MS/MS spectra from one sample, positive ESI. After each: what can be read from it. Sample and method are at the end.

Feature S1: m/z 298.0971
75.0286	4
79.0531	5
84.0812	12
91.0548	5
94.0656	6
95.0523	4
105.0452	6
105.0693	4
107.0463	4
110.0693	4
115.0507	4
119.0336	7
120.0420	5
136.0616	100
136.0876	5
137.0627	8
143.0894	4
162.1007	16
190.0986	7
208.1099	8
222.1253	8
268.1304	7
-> [M+H]+ of C11H15N5O3S: 5'-methylthioadenosine, CSCC1OC(n2cnc3c(N)ncnc32)C(O)C1O, or an isomer much like it. Estimated probability 0.93. tR 2.4 min.
Peak assignments: m/z 222.1253 C11H16N3O2+; m/z 208.1099 C10H14N3O2+; m/z 190.0986 C10H12N3O+; m/z 136.0876 C7H10N3+; m/z 136.0616 C5H6N5+; m/z 119.0336 C5H3N4+; m/z 115.0507 C4H7N2O2+; m/z 105.0693 C8H9+; m/z 105.0452 C6H5N2+; m/z 94.0656 C6H8N+; m/z 91.0548 C7H7+; m/z 84.0812 C5H10N+; m/z 79.0531 C6H7+
Possible structures for C11H15N5O3S [M+H]+ (probability): 5'-methylthioadenosine, CSCC1OC(n2cnc3c(N)ncnc32)C(O)C1O (0.48); other (0.52)

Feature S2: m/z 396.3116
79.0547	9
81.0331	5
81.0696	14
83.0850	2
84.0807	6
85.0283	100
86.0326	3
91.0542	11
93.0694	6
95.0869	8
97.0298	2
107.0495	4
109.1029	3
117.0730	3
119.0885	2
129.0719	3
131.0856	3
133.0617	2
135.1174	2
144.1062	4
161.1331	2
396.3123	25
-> Ion formula C23H42NO4+; adduct and structure open. Likely class: Fatty Acyls. Estimated probability 0.99. tR 3.2 min.
Peak assignments: m/z 396.3123 precursor; m/z 107.0495 C7H7O+; m/z 95.0869 C7H11+; m/z 93.0694 C7H9+; m/z 91.0542 C7H7+; m/z 85.0283 C4H5O2+; m/z 84.0807 C5H10N+; m/z 81.0696 C6H9+; m/z 81.0331 C5H5O+; m/z 79.0547 C6H7+

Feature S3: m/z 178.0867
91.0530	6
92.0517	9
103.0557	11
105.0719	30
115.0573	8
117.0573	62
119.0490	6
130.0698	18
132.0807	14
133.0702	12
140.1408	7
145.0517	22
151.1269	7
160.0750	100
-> Likely formula C10H11NO2 ([M+H]+, ion C10H12NO2+). Estimated probability 0.91. tR 2.4 min.
Peak assignments: m/z 160.0750 C10H10NO+; m/z 132.0807 C9H10N+; m/z 119.0490 C8H7O+; m/z 103.0557 C8H7+; m/z 91.0530 C7H7+
Possible structures for C10H11NO2 [M+H]+ (probability): 3-[2-(methylamino)phenyl]prop-2-enoic acid, CNc1ccccc1C=CC(=O)O (0.33); other (0.67)

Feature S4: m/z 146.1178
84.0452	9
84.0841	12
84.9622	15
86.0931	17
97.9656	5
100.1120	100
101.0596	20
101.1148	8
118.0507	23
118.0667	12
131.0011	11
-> Ion formula C7H16NO2+; adduct and structure open. Likely class: Carboxylic acids and derivatives. Estimated probability 0.98. tR 1.5 min.
Peak assignments: m/z 101.0596 C5H9O2+; m/z 100.1120 C6H14N+; m/z 84.0452 C4H6NO+

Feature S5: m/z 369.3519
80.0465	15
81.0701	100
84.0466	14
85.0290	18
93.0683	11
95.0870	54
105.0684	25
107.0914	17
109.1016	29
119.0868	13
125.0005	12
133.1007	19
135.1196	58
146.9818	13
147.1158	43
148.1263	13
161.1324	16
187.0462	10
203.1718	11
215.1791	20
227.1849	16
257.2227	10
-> Ion formula C27H45+; adduct and structure open. Likely class: Steroids and steroid derivatives. Estimated probability 0.93. tR 4.9 min.
Peak assignments: m/z 215.1791 C16H23+; m/z 161.1324 C12H17+; m/z 147.1158 C11H15+; m/z 133.1007 C10H13+; m/z 119.0868 C9H11+; m/z 109.1016 C8H13+; m/z 105.0684 C8H9+; m/z 95.0870 C7H11+; m/z 93.0683 C7H9+; m/z 81.0701 C6H9+
Possible structures (probability): Cholesterol, CC(C)CCCC(C)C1CCC2C3CC=C4CC(O)CCC4(C)C3CCC12C as [M+H-H2O]+ (0.10); Cholesta-3,5-diene, CC(C)CCCC(C)C1CCC2C3CC=C4C=CCCC4(C)C3CCC12C as [M+H]+ (0.06); 5beta-cholestane-3alpha,7alpha-diol, CC(C)CCCC(C)C1CCC2C3C(O)CC4CC(O)CCC4(C)C3CCC12C as [M+H-2H2O]+ (0.05); other (0.79)

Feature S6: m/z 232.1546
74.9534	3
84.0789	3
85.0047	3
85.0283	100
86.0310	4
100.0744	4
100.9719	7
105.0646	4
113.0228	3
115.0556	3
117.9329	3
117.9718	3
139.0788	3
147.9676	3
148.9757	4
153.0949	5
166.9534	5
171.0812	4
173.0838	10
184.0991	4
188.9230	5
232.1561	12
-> Ion formula C11H22NO4+; adduct and structure open. Estimated probability 0.98. tR 1.1 min.
Peak assignments: m/z 232.1561 precursor; m/z 85.0283 C4H5O2+

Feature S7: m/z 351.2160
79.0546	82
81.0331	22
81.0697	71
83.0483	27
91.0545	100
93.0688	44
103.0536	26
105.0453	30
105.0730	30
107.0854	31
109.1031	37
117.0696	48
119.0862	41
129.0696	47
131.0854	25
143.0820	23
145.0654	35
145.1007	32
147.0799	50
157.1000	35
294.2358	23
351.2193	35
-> Ion formula C20H31O5+; adduct and structure open. Estimated probability 1.00. tR 3.0 min.
Peak assignments: m/z 351.2193 precursor; m/z 157.1000 C12H13+; m/z 147.0799 C10H11O+; m/z 145.1007 C11H13+; m/z 145.0654 C10H9O+; m/z 131.0854 C10H11+; m/z 129.0696 C10H9+; m/z 119.0862 C9H11+; m/z 117.0696 C9H9+; m/z 107.0854 C8H11+; m/z 103.0536 C8H7+; m/z 93.0688 C7H9+; m/z 91.0545 C7H7+; m/z 83.0483 C5H7O+; m/z 81.0697 C6H9+; m/z 81.0331 C5H5O+; m/z 79.0546 C6H7+
Possible structures for C20H30O5 [M+H]+ (probability): 15-dehydro-prostaglandin I2, CCCCCC(=O)C=CC1C(O)CC2OC(=CCCCC(=O)O)CC21 (0.08); other (0.92)

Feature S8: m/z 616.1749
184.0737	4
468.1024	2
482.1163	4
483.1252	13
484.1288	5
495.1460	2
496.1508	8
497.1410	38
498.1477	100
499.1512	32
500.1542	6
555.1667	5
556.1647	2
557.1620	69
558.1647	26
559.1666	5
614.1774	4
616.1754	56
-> No confident match or formula. tR 3.0 min.

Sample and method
Organism: Mus musculus
Instrument: maXis
Study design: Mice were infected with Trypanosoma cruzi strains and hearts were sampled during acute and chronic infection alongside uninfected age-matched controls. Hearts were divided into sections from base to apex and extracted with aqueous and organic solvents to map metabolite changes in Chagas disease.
Health: acute Trypanosoma cruzi infection (Chagas disease)
Material: heart tissue
Project: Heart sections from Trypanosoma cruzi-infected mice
